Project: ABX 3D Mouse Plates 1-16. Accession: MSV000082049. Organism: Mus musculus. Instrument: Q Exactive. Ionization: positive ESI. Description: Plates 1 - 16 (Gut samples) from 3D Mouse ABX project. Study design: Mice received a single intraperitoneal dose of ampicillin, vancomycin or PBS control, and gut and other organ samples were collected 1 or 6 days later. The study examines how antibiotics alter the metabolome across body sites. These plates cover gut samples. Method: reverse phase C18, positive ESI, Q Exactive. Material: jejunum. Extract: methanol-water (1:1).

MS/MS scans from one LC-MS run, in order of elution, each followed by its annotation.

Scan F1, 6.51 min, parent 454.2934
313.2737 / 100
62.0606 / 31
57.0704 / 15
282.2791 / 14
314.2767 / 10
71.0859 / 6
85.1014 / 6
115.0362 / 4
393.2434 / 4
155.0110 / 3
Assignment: Fragments are those of a lysophosphatidylethanolamine. Mass fits LPE 16:0, C21H44NO7P, as [M+H]+. Branching and the place of the chain on the backbone are not determined.
Peak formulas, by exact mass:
  57.0704 C4H9+
  62.0606 C2H8NO+
  71.0859 C5H11+
  85.1014 C6H13+
  282.2791 C18H36NO+
  313.2737 C19H37O3+

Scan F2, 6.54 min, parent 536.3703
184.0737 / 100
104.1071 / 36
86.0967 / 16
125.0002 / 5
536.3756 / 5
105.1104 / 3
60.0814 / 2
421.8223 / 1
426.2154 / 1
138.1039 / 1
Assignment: [M+H]+ of LPC 19:1, C27H54NO7P (rule-based lipid annotation).
Peak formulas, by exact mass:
  86.0967 C5H12N+
  104.1071 C5H14NO+
  125.0002 C2H6O4P+
  184.0737 C5H15NO4P+
  536.3756 C27H55NO7P+ (precursor)

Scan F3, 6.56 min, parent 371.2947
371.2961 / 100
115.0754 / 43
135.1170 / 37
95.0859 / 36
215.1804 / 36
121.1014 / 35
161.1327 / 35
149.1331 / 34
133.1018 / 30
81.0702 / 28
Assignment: Composition C25H39O2+; not identified further. Class: Steroids and steroid derivatives.
Peak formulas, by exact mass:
  81.0702 C6H9+
  95.0859 C7H11+
  115.0754 C6H11O2+
  121.1014 C9H13+
  133.1018 C10H13+
  135.1170 C10H15+
  149.1331 C11H17+
  161.1327 C12H17+
  215.1804 C16H23+
  371.2961 C25H39O2+ (precursor)

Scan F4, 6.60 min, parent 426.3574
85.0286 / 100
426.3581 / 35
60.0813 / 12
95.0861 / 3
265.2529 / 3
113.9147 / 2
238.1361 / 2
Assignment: Composition C25H48NO4+; not identified further. Class: Fatty Acyls.
Peak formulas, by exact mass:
  60.0813 C3H10N+
  85.0286 C4H5O2+
  426.3581 C25H48NO4+ (precursor)

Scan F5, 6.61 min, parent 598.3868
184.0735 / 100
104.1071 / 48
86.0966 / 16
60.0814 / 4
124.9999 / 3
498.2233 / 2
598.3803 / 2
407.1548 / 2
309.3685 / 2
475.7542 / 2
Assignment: Lipid: LPC 24:5 (C32H56NO7P, [M+H]+).
Peak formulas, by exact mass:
  86.0966 C5H12N+
  104.1071 C5H14NO+
  184.0735 C5H15NO4P+

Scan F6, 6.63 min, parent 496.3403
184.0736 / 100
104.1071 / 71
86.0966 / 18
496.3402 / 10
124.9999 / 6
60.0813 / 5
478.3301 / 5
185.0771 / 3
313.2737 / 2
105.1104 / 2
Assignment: [M+H]+ of LPC 16:0, C24H50NO7P (rule-based lipid annotation). Branching and the place of the chain on the backbone are not determined.
Peak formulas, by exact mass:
  60.0813 C3H10N+
  86.0966 C5H12N+
  104.1071 C5H14NO+
  124.9999 C2H6O4P+
  184.0736 C5H15NO4P+
  478.3301 C24H49NO6P+
  496.3402 C24H51NO7P+ (precursor)

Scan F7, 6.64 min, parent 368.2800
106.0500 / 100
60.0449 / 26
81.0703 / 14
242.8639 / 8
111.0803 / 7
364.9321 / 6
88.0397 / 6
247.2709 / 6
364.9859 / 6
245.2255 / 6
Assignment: Composition C21H38NO4+; not identified further. Class: Carboxylic acids and derivatives.
Peak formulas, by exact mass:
  60.0449 C2H6NO+
  81.0703 C6H9+
  88.0397 C3H6NO2+
  106.0500 C3H8NO3+
  111.0803 C7H11O+

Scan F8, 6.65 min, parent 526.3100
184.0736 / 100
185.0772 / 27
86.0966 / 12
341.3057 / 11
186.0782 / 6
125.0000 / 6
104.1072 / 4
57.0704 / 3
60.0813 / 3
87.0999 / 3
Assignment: Unassigned.

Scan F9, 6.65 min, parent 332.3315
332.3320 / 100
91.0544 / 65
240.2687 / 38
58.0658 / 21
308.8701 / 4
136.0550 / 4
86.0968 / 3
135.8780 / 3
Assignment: Composition C23H42N+; not identified further. Class: Benzene and substituted derivatives.
Peak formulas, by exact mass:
  58.0658 C3H8N+
  86.0968 C5H12N+
  91.0544 C7H7+
  240.2687 C16H34N+
  332.3320 C23H42N+ (precursor)

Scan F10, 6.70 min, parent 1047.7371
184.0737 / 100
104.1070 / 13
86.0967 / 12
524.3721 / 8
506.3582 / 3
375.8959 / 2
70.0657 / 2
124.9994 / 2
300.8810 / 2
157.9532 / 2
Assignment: Composition C52H109N2O14P2+; not identified further. Class: Glycerophospholipids.
Peak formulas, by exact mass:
  86.0967 C5H12N+
  104.1070 C5H14NO+
  184.0737 C5H15NO4P+

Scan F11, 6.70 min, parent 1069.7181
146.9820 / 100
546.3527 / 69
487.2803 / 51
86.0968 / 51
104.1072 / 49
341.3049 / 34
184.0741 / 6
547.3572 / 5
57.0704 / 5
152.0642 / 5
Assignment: Composition C52H108N2NaO14P2+; not identified further. Class: Glycerophospholipids.
Peak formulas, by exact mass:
  57.0704 C4H9+
  86.0968 C5H12N+
  104.1072 C5H14NO+
  146.9820 C2H5NaO4P+

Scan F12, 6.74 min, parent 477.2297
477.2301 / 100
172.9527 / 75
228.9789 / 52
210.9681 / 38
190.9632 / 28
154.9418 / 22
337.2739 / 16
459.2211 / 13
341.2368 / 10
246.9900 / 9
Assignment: No confident match or formula.

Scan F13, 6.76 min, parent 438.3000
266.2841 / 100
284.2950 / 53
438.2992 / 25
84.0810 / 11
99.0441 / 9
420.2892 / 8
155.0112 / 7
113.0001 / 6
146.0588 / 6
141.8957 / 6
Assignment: Tentative: LPE O-16:1 (C21H44NO6P, [M+H]+).
Peak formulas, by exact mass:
  84.0810 C5H10N+
  155.0112 C3H8O5P+
  266.2841 C18H36N+
  284.2950 C18H38NO+
  420.2892 C21H43NO5P+
  438.2992 C21H45NO6P+ (precursor)

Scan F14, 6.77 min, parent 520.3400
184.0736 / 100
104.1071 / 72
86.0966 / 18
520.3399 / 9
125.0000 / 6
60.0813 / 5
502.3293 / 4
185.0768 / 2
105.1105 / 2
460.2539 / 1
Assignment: Lipid: LPC 18:2 (C26H50NO7P, [M+H]+). Double-bond position and branching are not determined.
Peak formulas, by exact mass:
  60.0813 C3H10N+
  86.0966 C5H12N+
  104.1071 C5H14NO+
  125.0000 C2H6O4P+
  184.0736 C5H15NO4P+
  502.3293 C26H49NO6P+
  520.3399 C26H51NO7P+ (precursor)

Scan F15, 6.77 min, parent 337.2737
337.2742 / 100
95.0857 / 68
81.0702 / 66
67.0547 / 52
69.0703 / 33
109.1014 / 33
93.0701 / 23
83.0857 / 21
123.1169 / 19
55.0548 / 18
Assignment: Composition C21H37O3+; not identified further.
Peak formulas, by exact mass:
  55.0548 C4H7+
  67.0547 C5H7+
  69.0703 C5H9+
  81.0702 C6H9+
  83.0857 C6H11+
  93.0701 C7H9+
  95.0857 C7H11+
  109.1014 C8H13+
  123.1169 C9H15+
  337.2742 C21H37O3+ (precursor)

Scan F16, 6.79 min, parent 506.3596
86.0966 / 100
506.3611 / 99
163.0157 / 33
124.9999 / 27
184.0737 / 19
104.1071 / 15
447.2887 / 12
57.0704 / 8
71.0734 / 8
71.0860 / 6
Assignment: Composition C26H53NO6P+; not identified further. Class: Glycerophospholipids.
Peak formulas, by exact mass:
  57.0704 C4H9+
  71.0860 C5H11+
  86.0966 C5H12N+
  104.1071 C5H14NO+
  124.9999 C2H6O4P+
  163.0157 C5H8O4P+
  184.0737 C5H15NO4P+
  447.2887 C23H44O6P+
  506.3611 C26H53NO6P+ (precursor)

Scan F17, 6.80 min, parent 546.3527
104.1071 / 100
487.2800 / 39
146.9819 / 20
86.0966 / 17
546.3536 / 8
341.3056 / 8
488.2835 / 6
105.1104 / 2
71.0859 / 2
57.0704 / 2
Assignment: Composition C26H54NNaO7P+; not identified further.
Peak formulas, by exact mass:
  86.0966 C5H12N+
  104.1071 C5H14NO+
  146.9819 C2H5NaO4P+
  341.3056 C21H41O3+
  487.2800 C23H45NaO7P+
  546.3536 C26H54NNaO7P+ (precursor)

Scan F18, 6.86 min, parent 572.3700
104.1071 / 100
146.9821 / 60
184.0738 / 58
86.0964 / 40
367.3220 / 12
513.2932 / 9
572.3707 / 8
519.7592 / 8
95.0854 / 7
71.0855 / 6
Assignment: [M+Na]+ of LPC 20:1, C28H56NO7P. Another ion of the same compound would help confirm this.
Peak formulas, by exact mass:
  71.0855 C5H11+
  86.0964 C5H12N+
  95.0854 C7H11+
  104.1071 C5H14NO+
  146.9821 C2H5NaO4P+
  367.3220 C23H43O3+
  572.3707 C28H56NNaO7P+ (precursor)

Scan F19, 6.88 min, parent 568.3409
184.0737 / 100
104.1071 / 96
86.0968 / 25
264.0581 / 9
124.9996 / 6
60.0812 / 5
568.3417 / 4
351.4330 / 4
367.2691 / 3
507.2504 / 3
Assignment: lysophosphatidylcholine; LPC 22:6; C30H50NO7P; [M+H]+.
Peak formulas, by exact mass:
  60.0812 C3H10N+
  86.0968 C5H12N+
  104.1071 C5H14NO+
  124.9996 C2H6O4P+
  184.0737 C5H15NO4P+
  568.3417 C30H51NO7P+ (precursor)

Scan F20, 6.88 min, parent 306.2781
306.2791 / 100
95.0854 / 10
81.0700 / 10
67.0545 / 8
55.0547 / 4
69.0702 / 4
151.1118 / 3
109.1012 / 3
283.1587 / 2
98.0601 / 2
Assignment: Composition C20H36NO+; not identified further.
Peak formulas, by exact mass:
  55.0547 C4H7+
  67.0545 C5H7+
  69.0702 C5H9+
  81.0700 C6H9+
  95.0854 C7H11+
  98.0601 C5H8NO+
  109.1012 C8H13+
  151.1118 C10H15O+
  306.2791 C20H36NO+ (precursor)

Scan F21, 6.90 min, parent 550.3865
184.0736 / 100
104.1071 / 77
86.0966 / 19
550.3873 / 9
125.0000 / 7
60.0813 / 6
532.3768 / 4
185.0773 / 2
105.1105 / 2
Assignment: LPC 20:1, C28H56NO7P, [M+H]+; lysophosphatidylcholine by its class-specific fragments.
Peak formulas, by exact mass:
  60.0813 C3H10N+
  86.0966 C5H12N+
  104.1071 C5H14NO+
  125.0000 C2H6O4P+
  184.0736 C5H15NO4P+
  532.3768 C28H55NO6P+
  550.3873 C28H57NO7P+ (precursor)

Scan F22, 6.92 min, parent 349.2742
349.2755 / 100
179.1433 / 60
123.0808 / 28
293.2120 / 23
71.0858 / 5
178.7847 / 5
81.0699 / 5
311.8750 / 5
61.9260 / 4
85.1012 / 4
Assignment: Composition C22H37O3+; not identified further.
Peak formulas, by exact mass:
  71.0858 C5H11+
  81.0699 C6H9+
  85.1012 C6H13+
  123.0808 C8H11O+
  179.1433 C12H19O+
  293.2120 C18H29O3+
  349.2755 C22H37O3+ (precursor)

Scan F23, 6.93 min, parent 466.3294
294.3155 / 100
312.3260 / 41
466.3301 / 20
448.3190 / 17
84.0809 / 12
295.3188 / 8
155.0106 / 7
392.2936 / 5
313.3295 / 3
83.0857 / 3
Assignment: Ion C23H49NO6P+, likely [M+H]+ of C23H48NO6P; structure open. Class: Glycerophospholipids.
Peak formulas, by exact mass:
  84.0809 C5H10N+
  155.0106 C3H8O5P+
  294.3155 C20H40N+
  312.3260 C20H42NO+
  392.2936 C20H43NO4P+
  448.3190 C23H47NO5P+
  466.3301 C23H49NO6P+ (precursor)

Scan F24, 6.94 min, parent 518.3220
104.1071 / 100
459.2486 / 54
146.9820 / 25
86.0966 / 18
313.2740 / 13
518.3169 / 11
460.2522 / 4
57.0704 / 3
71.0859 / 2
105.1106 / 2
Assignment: C24H50NO7P, seen as [M+Na]+: LPC 16:0. Branching and the place of the chain on the backbone are not determined. Class: lysophosphatidylcholine.
Peak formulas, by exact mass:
  57.0704 C4H9+
  71.0859 C5H11+
  86.0966 C5H12N+
  104.1071 C5H14NO+
  146.9820 C2H5NaO4P+
  313.2740 C19H37O3+
  459.2486 C21H41NaO7P+
  518.3169 C24H50NNaO7P+ (precursor)

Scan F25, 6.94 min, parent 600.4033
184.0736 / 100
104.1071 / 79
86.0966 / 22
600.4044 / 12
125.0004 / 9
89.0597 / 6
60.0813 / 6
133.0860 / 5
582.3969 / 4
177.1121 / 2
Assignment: Lipid: LPC 24:4 (C32H58NO7P, [M+H]+).
Peak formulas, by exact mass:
  60.0813 C3H10N+
  86.0966 C5H12N+
  104.1071 C5H14NO+
  125.0004 C2H6O4P+
  184.0736 C5H15NO4P+
  600.4044 C32H59NO7P+ (precursor)

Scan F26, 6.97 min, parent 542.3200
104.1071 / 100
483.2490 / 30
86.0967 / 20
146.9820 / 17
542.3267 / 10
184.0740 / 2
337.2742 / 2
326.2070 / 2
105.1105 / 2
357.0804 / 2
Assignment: Ion C26H50NNaO7P+, likely [M+Na]+ of C26H50NO7P; structure open. Class: Glycerophospholipids.
Peak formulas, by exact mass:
  86.0967 C5H12N+
  104.1071 C5H14NO+
  146.9820 C2H5NaO4P+
  483.2490 C23H41NaO7P+
  542.3267 C26H50NNaO7P+ (precursor)

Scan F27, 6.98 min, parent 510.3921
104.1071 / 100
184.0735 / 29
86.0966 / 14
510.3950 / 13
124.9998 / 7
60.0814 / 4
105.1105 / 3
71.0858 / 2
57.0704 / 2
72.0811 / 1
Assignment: [M+H]+ of LPC O-18:0, C26H56NO6P; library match, given at the level the spectrum supports. Class: ether lysophosphatidylcholine.
Peak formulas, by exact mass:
  57.0704 C4H9+
  60.0814 C3H10N+
  71.0858 C5H11+
  86.0966 C5H12N+
  104.1071 C5H14NO+
  124.9998 C2H6O4P+
  184.0735 C5H15NO4P+
  510.3950 C26H57NO6P+ (precursor)

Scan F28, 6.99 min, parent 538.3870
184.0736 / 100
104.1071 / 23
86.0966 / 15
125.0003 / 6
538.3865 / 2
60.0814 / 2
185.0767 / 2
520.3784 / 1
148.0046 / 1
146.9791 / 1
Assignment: [M+H]+ of LPC 19:0, C27H56NO7P (rule-based lipid annotation).
Peak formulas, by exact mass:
  86.0966 C5H12N+
  104.1071 C5H14NO+
  125.0003 C2H6O4P+
  184.0736 C5H15NO4P+
  538.3865 C27H57NO7P+ (precursor)

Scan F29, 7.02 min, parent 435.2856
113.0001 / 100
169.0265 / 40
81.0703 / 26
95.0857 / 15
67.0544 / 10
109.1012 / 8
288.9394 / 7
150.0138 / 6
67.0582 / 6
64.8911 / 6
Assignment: Ion C22H44O6P+, likely [M+H]+ of C22H43O6P; structure open.
Ranked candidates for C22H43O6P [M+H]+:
  CCCCCCCCC=CCCCCCCC=COCC(O)COP(=O)(O)OC (in silico) (15%)
  something else (85%)
Peak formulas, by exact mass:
  67.0544 C5H7+
  81.0703 C6H9+
  95.0857 C7H11+
  109.1012 C8H13+
  113.0001 CH6O4P+
  169.0265 C4H10O5P+

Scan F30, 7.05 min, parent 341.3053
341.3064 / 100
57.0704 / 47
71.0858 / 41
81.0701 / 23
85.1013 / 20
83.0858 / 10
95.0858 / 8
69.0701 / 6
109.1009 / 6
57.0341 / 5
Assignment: Composition C21H41O3+; not identified further. Class: Glycerolipids.
Peak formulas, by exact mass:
  57.0341 C3H5O+
  57.0704 C4H9+
  69.0701 C5H9+
  71.0858 C5H11+
  81.0701 C6H9+
  83.0858 C6H11+
  85.1013 C6H13+
  95.0858 C7H11+
  109.1009 C8H13+
  341.3064 C21H41O3+ (precursor)
